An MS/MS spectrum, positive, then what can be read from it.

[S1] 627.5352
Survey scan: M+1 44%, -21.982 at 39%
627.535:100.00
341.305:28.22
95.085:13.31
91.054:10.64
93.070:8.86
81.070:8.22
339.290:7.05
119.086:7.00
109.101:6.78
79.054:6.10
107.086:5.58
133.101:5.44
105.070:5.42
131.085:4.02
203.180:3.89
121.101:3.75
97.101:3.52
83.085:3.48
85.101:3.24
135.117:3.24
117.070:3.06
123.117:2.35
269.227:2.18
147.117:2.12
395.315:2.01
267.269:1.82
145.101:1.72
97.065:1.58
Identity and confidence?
Ion formula probably C41H71O4+. (p = 0.52). Retention 11.9 min. Energy setting: 35.
Peaks: 627.535 C41H71O4+ (precursor); 395.315 C24H43O4+; 341.305 C21H41O3+; 339.290 C21H39O3+; 269.227 C20H29+; 267.269 C18H35O+; 203.180 C15H23+; 147.117 C11H15+; 145.101 C11H13+; 135.117 C10H15+; 133.101 C10H13+; 131.085 C10H11+; 123.117 C9H15+; 121.101 C9H13+; 119.086 C9H11+; 117.070 C9H9+; 109.101 C8H13+; 107.086 C8H11+; 105.070 C8H9+; 97.101 C7H13+; 97.065 C6H9O+; 95.085 C7H11+; 93.070 C7H9+; 91.054 C7H7+; 85.101 C6H13+; 83.085 C6H11+; 81.070 C6H9+; 79.054 C6H7+

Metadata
Sample origin: Homo sapiens
Acquired on: Thermo Orbitrap Fusion Lumos Tribrid
Run details: material: pre-infusion CD19 CAR-T cells; method: reversed-phase positive mode; clinical group: leukemia; sample source: CAR-T cells; outcome: Short term responders
Project: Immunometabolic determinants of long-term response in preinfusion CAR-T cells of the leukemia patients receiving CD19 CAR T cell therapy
